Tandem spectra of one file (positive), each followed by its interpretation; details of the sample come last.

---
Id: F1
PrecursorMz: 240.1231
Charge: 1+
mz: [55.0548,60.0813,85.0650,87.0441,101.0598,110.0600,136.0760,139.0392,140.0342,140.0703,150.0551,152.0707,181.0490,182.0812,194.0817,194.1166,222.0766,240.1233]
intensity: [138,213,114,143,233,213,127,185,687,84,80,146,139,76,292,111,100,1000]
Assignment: Composition C12H18NO4+; not identified further. Confidence 0.93. RT = 0.4 min.
Assigned peaks: 55.0548 C4H7+; 60.0813 C3H10N+; 85.0650 C5H9O+; 87.0441 C4H7O2+; 101.0598 C5H9O2+; 110.0600 C6H8NO+; 136.0760 C8H10NO+; 139.0392 C7H7O3+; 140.0342 C6H6NO3+; 140.0703 C7H10NO2+; 150.0551 C8H8NO2+; 152.0707 C8H10NO2+; 181.0490 C9H9O4+; 182.0812 C9H12NO3+; 194.0817 C10H12NO3+; 240.1233 C12H18NO4+ precursor

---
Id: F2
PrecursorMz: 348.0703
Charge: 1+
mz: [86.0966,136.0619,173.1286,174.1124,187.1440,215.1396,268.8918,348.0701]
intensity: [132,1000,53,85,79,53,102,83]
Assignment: Level 3: C10H14N5O7P | [M+H]+ | adenosine 5'-monophosphate or isomer | Nc1ncnc2c1ncn2C1OC(COP(=O)(O)O)C(O)C1O The isomer 3'-AMP (Nc1ncnc2c1ncn2C1OC(CO)C(OP(=O)(O)O)C1O) fits about as well. RT = 0.4 min.
Assigned peaks: 136.0619 C5H6N5+; 348.0701 C10H15N5O7P+ precursor

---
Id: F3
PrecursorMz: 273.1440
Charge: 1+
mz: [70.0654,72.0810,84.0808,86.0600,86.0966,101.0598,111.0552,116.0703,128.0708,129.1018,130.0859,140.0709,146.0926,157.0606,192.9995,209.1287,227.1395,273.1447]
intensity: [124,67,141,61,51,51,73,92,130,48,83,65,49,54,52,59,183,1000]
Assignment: Best ion formula, uncertain: C12H21N2O5+. Confidence 0.51. RT = 0.4 min.
Assigned peaks: 70.0654 C4H8N+; 72.0810 C4H10N+; 84.0808 C5H10N+; 86.0600 C4H8NO+; 86.0966 C5H12N+; 101.0598 C5H9O2+; 111.0552 C5H7N2O+; 116.0703 C5H10NO2+; 128.0708 C6H10NO2+; 129.1018 C6H13N2O+; 130.0859 C6H12NO2+; 140.0709 C7H10NO2+; 157.0606 C6H9N2O3+; 209.1287 C11H17N2O2+; 227.1395 C11H19N2O3+; 273.1447 C12H21N2O5+ precursor

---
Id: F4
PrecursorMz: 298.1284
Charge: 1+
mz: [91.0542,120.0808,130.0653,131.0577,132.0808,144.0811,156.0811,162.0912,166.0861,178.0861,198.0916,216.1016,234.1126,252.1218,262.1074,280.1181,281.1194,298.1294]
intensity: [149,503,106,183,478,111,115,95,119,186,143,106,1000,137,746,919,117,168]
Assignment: C14H20NO6+; most likely C14H19NO6 as [M+H]+. No structure assigned. Likely class: Carboxylic acids and derivatives. Confidence 0.96. RT = 0.5 min.
Assigned peaks: 91.0542 C7H7+; 120.0808 C8H10N+; 130.0653 C9H8N+; 132.0808 C9H10N+; 144.0811 C10H10N+; 156.0811 C11H10N+; 162.0912 C10H12NO+; 166.0861 C9H12NO2+; 178.0861 C10H12NO2+; 198.0916 C13H12NO+; 216.1016 C13H14NO2+; 234.1126 C13H16NO3+; 262.1074 C14H16NO4+; 280.1181 C14H18NO5+; 298.1294 C14H20NO6+ precursor
Chance of each structure for C14H19NO6 [M+H]+: 0.24 O=C(O)C(Cc1ccccc1)NCC1(O)OCC(O)C1O; 0.19 O=C(O)C(Cc1ccccc1)NCC(=O)C(O)C(O)CO; 0.57 other

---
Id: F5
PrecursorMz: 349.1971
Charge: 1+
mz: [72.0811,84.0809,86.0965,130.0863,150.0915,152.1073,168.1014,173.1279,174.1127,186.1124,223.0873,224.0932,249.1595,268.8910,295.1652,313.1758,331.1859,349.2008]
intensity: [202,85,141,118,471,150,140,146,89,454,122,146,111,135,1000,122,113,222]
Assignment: C15H29N2O7+; most likely C15H28N2O7 as [M+H]+. No structure assigned. Confidence 0.91. RT = 0.5 min.
Assigned peaks: 72.0811 C4H10N+; 84.0809 C5H10N+; 86.0965 C5H12N+; 130.0863 C6H12NO2+; 150.0915 C9H12NO+; 152.1073 C9H14NO+; 168.1014 C9H14NO2+; 173.1279 C8H17N2O2+; 174.1127 C8H16NO3+; 186.1124 C9H16NO3+; 249.1595 C14H21N2O2+; 295.1652 C15H23N2O4+; 313.1758 C15H25N2O5+; 331.1859 C15H27N2O6+; 349.2008 C15H29N2O7+ precursor

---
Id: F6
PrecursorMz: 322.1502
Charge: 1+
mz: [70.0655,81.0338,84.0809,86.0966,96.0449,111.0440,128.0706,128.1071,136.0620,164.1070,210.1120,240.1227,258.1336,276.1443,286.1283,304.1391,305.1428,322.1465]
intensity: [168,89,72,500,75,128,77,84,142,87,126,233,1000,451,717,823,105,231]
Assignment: C13H24NO8+; most likely C13H23NO8 as [M+H]+. No structure assigned. Confidence 0.97. RT = 0.5 min.
Assigned peaks: 70.0655 C4H8N+; 81.0338 C5H5O+; 84.0809 C5H10N+; 86.0966 C5H12N+; 96.0449 C5H6NO+; 111.0440 C6H7O2+; 128.0706 C6H10NO2+; 128.1071 C7H14NO+; 164.1070 C10H14NO+; 210.1120 C11H16NO3+; 240.1227 C12H18NO4+; 258.1336 C12H20NO5+; 276.1443 C12H22NO6+; 286.1283 C13H20NO6+; 304.1391 C13H22NO7+; 322.1465 C13H24NO8+ precursor

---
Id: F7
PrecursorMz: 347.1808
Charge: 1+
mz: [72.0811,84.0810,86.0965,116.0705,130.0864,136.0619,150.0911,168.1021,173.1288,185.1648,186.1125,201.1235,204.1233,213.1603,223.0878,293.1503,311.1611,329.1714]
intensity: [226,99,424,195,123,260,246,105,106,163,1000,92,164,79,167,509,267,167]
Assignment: C15H27N2O7+; most likely C15H26N2O7 as [M+H]+. No structure assigned. Confidence 0.74. RT = 0.5 min.
Assigned peaks: 72.0811 C4H10N+; 84.0810 C5H10N+; 86.0965 C5H12N+; 116.0705 C5H10NO2+; 130.0864 C6H12NO2+; 150.0911 C9H12NO+; 168.1021 C9H14NO2+; 173.1288 C8H17N2O2+; 185.1648 C10H21N2O+; 186.1125 C9H16NO3+; 201.1235 C9H17N2O3+; 204.1233 C9H18NO4+; 213.1603 C11H21N2O2+; 293.1503 C15H21N2O4+; 311.1611 C15H23N2O5+; 329.1714 C15H25N2O6+

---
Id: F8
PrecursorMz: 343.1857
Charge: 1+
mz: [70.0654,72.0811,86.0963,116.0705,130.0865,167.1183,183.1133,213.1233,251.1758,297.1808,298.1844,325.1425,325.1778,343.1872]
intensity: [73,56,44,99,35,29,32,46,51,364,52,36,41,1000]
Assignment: Best ion formula, uncertain: C16H27N2O6+. Confidence 0.78. RT = 0.5 min.
Assigned peaks: 70.0654 C4H8N+; 72.0811 C4H10N+; 86.0963 C5H12N+; 116.0705 C5H10NO2+; 130.0865 C6H12NO2+; 167.1183 C9H15N2O+; 183.1133 C9H15N2O2+; 213.1233 C10H17N2O3+; 251.1758 C14H23N2O2+; 297.1808 C15H25N2O4+; 343.1872 C16H27N2O6+ precursor

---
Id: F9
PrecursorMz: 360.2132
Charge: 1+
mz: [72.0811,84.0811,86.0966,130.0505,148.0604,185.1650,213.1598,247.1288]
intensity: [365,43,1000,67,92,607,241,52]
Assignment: C16H30N3O6+; most likely C16H29N3O6 as [M+H]+. No structure assigned. Likely class: Polypeptides. Confidence 0.97. RT = 0.6 min.
Assigned peaks: 72.0811 C4H10N+; 84.0811 C5H10N+; 86.0966 C5H12N+; 130.0505 C5H8NO3+; 148.0604 C5H10NO4+; 185.1650 C10H21N2O+; 213.1598 C11H21N2O2+; 247.1288 C10H19N2O5+
Chance of each structure for C16H29N3O6 [M+H]+: 0.48 Ile-Val-Glu, CCC(C)C(N)C(=O)NC(C(=O)NC(CCC(=O)O)C(=O)O)C(C)C; 0.06 Leu-Val-Glu, CC(C)CC(N)C(=O)NC(C(=O)NC(CCC(=O)O)C(=O)O)C(C)C; 0.04 Val-Ile-Glu, CCC(C)C(NC(=O)C(N)C(C)C)C(=O)NC(CCC(=O)O)C(=O)O; 0.42 other

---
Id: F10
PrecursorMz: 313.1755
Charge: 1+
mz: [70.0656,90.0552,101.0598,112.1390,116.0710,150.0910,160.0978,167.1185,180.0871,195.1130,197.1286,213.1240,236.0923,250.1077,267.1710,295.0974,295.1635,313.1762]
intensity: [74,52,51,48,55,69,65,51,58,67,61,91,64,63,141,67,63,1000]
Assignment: C15H25N2O5+; most likely C15H24N2O5 as [M+H]+. No structure assigned. Confidence 0.81. RT = 0.6 min.
Assigned peaks: 70.0656 C4H8N+; 90.0552 C3H8NO2+; 101.0598 C5H9O2+; 116.0710 C5H10NO2+; 150.0910 C9H12NO+; 160.0978 C7H14NO3+; 167.1185 C9H15N2O+; 180.0871 C6H14NO5+; 195.1130 C10H15N2O2+; 197.1286 C10H17N2O2+; 213.1240 C10H17N2O3+; 236.0923 C12H14NO4+; 250.1077 C13H16NO4+; 267.1710 C14H23N2O3+; 313.1762 C15H25N2O5+ precursor
Chance of each structure for C15H24N2O5 [M+H]+: 0.16 CC(C)(C)OC(=O)N1CCCC1C(=O)N1CCCC1C(=O)O; 0.03 CC(C)(C)OC(=O)N1CCC2(CC1)CC(=O)NCC2C(=O)O; 0.81 other

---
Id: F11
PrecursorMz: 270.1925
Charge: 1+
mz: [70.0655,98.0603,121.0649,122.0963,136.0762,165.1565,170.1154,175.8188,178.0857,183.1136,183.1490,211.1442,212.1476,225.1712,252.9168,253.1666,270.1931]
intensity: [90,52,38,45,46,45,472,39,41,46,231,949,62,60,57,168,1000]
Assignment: C12H24N5O2+; most likely C12H23N5O2 as [M+H]+. No structure assigned. Confidence 0.93. RT = 0.7 min.
Assigned peaks: 70.0655 C4H8N+; 98.0603 C5H8NO+; 121.0649 C8H9O+; 122.0963 C8H12N+; 136.0762 C8H10NO+; 183.1136 C9H15N2O2+; 183.1490 C10H19N2O+; 211.1442 C11H19N2O2+; 225.1712 C11H21N4O+; 253.1666 C12H21N4O2+; 270.1931 C12H24N5O2+ precursor
Chance of each structure for C12H23N5O2 [M+H]+: 0.36 cyclo(L-Leu-Arg), CC(C)CC1NC(=O)C(CCCNC(=N)N)NC1=O; 0.08 CCC(C)C1NC(=O)C(CCCNC(=N)N)NC1=O (in silico); 0.56 other

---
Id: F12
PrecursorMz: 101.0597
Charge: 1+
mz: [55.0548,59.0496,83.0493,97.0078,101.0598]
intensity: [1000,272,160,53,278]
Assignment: Composition C5H9O2+; not identified further. Confidence 1.00. RT = 0.7 min.
Assigned peaks: 55.0548 C4H7+; 59.0496 C3H7O+; 83.0493 C5H7O+; 101.0598 C5H9O2+ precursor

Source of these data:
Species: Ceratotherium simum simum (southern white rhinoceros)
Instrument: Q Exactive
Run details: method: C18 reverse phase, positive ESI, Q Exactive; setting: zoo; material: feces; latitude and longitude as deposited: 32.88 N, 117.23 W; health: healthy; sex: female; extract: methanol-water (1:1)
Data set: SD Zoo - Rhino fecal samples 2019
